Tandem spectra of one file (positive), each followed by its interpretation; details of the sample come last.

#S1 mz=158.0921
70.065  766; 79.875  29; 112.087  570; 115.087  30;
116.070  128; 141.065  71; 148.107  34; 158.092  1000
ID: C6H12N3O2+; most likely C6H11N3O2 as [M+H]+. No structure assigned. Likely class: Carboxylic acids and derivatives. RT = 785 s CE 50.
Possible structures for C6H11N3O2 [M+H]+ (probability): 2-amino-5-(cyanoamino)pentanoic acid, N#CNCCCC(N)C(=O)O 0.30; NC1=NCCCC(C(=O)O)N1 0.23; 2-amino-2-(propyliminomethylimino)acetic acid, CCCN=CN=C(N)C(=O)O 0.04; other 0.43
Fragment ions: m/z 158.092 C6H12N3O2+ (precursor); m/z 141.065 C6H9N2O2+ (loss of NH3); m/z 116.070 C5H10NO2+ (loss of CH2N2); m/z 112.087 C5H10N3+ (loss of CH2O2); m/z 70.065 C4H8N+ (loss of C2H4N2O2)

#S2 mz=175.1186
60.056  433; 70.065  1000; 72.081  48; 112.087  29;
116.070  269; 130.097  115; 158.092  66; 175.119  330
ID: C6H14N4O2, seen as [M+H]+. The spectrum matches Arginine, N=C(N)NCCCC(N)C(=O)O (MSI level 2). (Carboxylic acids and derivatives). RT = 786 s CE 50.
Fragment ions: m/z 175.119 C6H15N4O2+ (precursor); m/z 158.092 C6H12N3O2+ (loss of NH3); m/z 130.097 C5H12N3O+ (loss of CH3NO); m/z 116.070 C5H10NO2+ (*CCCC(N)C(=O)O); m/z 112.087 C5H10N3+ (loss of CH5NO2); m/z 72.081 C4H10N+ (loss of C2H5N3O2); m/z 70.065 C4H8N+ (loss of C2H7N3O2)

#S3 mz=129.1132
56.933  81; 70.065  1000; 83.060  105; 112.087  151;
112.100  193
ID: C5H13N4+; most likely C5H12N4 as [M+H]+. No structure assigned. RT = 787 s CE 50.
Possible structures for C5H12N4 [M+H]+ (probability): N=CCCCNC(=N)N (in silico) 0.14; N=C(N)NCCN1CC1 (in silico) 0.03; other 0.83
Fragment ions: m/z 112.087 C5H10N3+ (loss of NH3); m/z 83.060 C4H7N2+ (loss of CH6N2); m/z 70.065 C4H8N+ (loss of CH5N3)

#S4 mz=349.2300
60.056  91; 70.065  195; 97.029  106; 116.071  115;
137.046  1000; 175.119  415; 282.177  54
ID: Ion formula C12H29N8O4+; adduct and structure open. Likely class: Carboxylic acids and derivatives. RT = 788 s CE 50.
Possible structures for C6H14N4O2 [2M+H]+ (probability): Arginine, NC(N)=NCCCC(N)C(=O)O 0.30; other 0.70
Fragment ions: m/z 175.119 C6H15N4O2+ (loss of C6H14N4O2); m/z 137.046 C5H5N4O+; m/z 116.071 C5H10NO2+; m/z 97.029 C5H5O2+; m/z 70.065 C4H8N+

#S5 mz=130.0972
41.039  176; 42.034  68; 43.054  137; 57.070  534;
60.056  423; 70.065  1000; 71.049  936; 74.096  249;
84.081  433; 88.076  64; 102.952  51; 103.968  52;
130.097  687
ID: Ion formula C5H12N3O+; adduct and structure open. May be an in-source fragment. RT = 788 s CE 50.
Fragment ions: m/z 130.097 C5H12N3O+ (precursor); m/z 88.076 C4H10NO+ (loss of CH2N2); m/z 74.096 C4H12N+ (loss of CN2O); m/z 71.049 C4H7O+ (loss of CH5N3); m/z 70.065 C4H8N+ (loss of CH4N2O); m/z 57.070 C4H9+ (loss of CH3N3O); m/z 43.054 C3H7+ (loss of C2H5N3O); m/z 42.034 C2H4N+ (loss of C3H8N2O); m/z 41.039 C3H5+ (loss of C2H7N3O)

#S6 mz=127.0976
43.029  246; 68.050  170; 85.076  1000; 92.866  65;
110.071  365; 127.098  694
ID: C5H11N4+; most likely C5H10N4 as [M+H]+. No structure assigned. Likely class: Organonitrogen compounds. RT = 789 s CE 50.
Possible structures for C5H10N4 [M+H]+ (probability): 2-(3-cyanopropyl)guanidine, N#CCCCN=C(N)N 0.49; 5,6-dihydro-1H-pyridazine-2-carboximidamide, N=C(N)N1C=CCCN1 0.04; other 0.47
Fragment ions: m/z 127.098 C5H11N4+ (precursor); m/z 110.071 C5H8N3+ (loss of NH3); m/z 85.076 C4H9N2+ (loss of CH2N2); m/z 68.050 C4H6N+ (loss of CH5N3)

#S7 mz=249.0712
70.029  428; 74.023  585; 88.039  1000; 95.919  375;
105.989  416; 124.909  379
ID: C8H13N2O7+; most likely C8H12N2O7 as [M+H]+. No structure assigned. Likely class: Carboxylic acids and derivatives. RT = 793 s CE 50.
Possible structures for C8H12N2O7 [M+H]+ (probability): Aspartyl-Aspartate, NC(CC(=O)O)C(=O)NC(CC(=O)O)C(=O)O 0.15; 2-((S)-3-Amino-3-carboxypropanamido)succinic acid, NC(CC(=O)NC(CC(=O)O)C(=O)O)C(=O)O 0.03; other 0.82
Fragment ions: m/z 88.039 C3H6NO2+ (loss of C5H7NO5); m/z 74.023 C2H4NO2+ (loss of C6H9NO5); m/z 70.029 C3H4NO+ (loss of C5H9NO6)

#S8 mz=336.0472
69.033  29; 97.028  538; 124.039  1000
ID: Best structure, with high confidence: nicotinate mononucleotide, O=C([O-])c1ccc[n+](C2OC(COP(=O)(O)O)C(O)C2O)c1 (C11H14NO9P, [M+H]+). Likely class: Pyrimidine nucleotides. RT = 803 s CE 50.
Possible structures for C11H14NO9P [M+H]+ (probability): nicotinate mononucleotide, O=C([O-])c1ccc[n+](C2OC(COP(=O)(O)O)C(O)C2O)c1 0.95; other 0.05
Fragment ions: m/z 124.039 C6H6NO2+ (*[n+]1cccc(C(=O)[O-])c1); m/z 97.028 C5H5O2+

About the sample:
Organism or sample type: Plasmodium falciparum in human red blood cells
MS platform: Thermo Orbitrap Exploris 240
Sample metadata: time: 8 h; material: red blood cells; strain: PfD7-GFP; health: infected; dose: 41 µM; chromatography: HILIC; Atlantis Premier BEH Z-HILIC (100 x 2.1mm, 1.7um)
Title: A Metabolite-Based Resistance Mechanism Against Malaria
